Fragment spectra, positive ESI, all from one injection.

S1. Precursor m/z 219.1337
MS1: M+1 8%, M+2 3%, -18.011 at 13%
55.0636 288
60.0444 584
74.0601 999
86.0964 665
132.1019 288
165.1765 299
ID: Likely formula C9H18N2O4 ([M+H]+, ion C9H19N2O4+). Likely class: Carboxylic acids and derivatives. (p = 0.99). Elutes at 12.4 min. Collision energy 50.
Peak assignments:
132.1019 = C6H14NO2+
86.0964 = C5H12N+
74.0601 = C3H8NO+
60.0444 = C2H6NO+

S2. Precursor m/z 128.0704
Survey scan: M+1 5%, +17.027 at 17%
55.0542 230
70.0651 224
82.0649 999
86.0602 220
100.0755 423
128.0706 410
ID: Likely formula C6H9NO2 ([M+H]+, ion C6H10NO2+). (p = 0.75). Elutes at 12.4 min. Collision energy 50.
Peak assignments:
128.0706 = C6H10NO2+ (precursor)
100.0755 = C5H10NO+
86.0602 = C4H8NO+
82.0649 = C5H8N+
70.0651 = C4H8N+
55.0542 = C4H7+

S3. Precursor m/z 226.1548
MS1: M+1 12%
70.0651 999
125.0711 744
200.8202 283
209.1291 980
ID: The ion is C11H20N3O2+. (p = 0.97). Elutes at 12.4 min. Collision energy 50.
Peak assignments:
209.1291 = C11H17N2O2+
125.0711 = C6H9N2O+
70.0651 = C4H8N+

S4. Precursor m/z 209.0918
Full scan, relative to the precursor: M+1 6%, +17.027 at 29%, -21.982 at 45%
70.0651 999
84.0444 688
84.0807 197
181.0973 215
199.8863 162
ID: The ion is C10H13N2O3+. (p = 0.94). Elutes at 12.4 min. Collision energy 50.
Peak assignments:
181.0973 = C9H13N2O2+
84.0807 = C5H10N+
84.0444 = C4H6NO+
70.0651 = C4H8N+
Possible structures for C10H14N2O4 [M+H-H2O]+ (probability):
PyroGlu-Pro, O=C1CCC(C(=O)N2CCCC2C(=O)O)N1, p=0.18
not listed, p=0.82

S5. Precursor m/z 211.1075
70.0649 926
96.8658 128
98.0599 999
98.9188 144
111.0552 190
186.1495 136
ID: The ion is C10H15N2O3+. (p = 0.99). Elutes at 12.4 min. Collision energy 50.
Peak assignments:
111.0552 = C5H7N2O+
98.0599 = C5H8NO+
70.0649 = C4H8N+

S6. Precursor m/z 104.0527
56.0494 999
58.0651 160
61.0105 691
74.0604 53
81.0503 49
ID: Likely formula C4H9NS ([M+H]+, ion C4H10NS+). (p = 0.94). Elutes at 12.4 min. Collision energy 50.
Peak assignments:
61.0105 = C2H5S+
58.0651 = C3H8N+
56.0494 = C3H6N+
Possible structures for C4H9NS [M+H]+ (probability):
CSCCC=N (in silico), p=0.17
1-(methylsulfanylmethyl)aziridine, CSCN1CC1, p=0.10
N-(methylsulfanylmethyl)ethenamine, C=CNCSC, p=0.05
not listed, p=0.68

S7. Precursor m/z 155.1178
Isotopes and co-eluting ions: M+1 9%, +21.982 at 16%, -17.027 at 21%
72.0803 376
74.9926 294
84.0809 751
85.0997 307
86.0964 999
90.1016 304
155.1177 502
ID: The ion is C8H15N2O+. (p = 0.97). Elutes at 12.4 min. Collision energy 50.
Peak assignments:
155.1177 = C8H15N2O+ (precursor)
86.0964 = C5H12N+
84.0809 = C5H10N+
72.0803 = C4H10N+

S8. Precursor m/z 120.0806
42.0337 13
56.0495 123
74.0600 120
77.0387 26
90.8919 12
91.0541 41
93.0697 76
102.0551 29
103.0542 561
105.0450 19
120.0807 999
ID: The ion is C8H10N+. May be an in-source fragment. (p = 1.00). Elutes at 12.4 min. Collision energy 50.
Peak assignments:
120.0807 = C8H10N+ (precursor)
103.0542 = C8H7+
93.0697 = C7H9+
91.0541 = C7H7+
77.0387 = C6H5+
56.0495 = C3H6N+

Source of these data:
Source: Escherichia coli
Instrument: Thermo Orbitrap Exploris 240
Material: culture supernatant
Strain: clinical isolate
Time: 4 h
Dose: 4x MIC
Title: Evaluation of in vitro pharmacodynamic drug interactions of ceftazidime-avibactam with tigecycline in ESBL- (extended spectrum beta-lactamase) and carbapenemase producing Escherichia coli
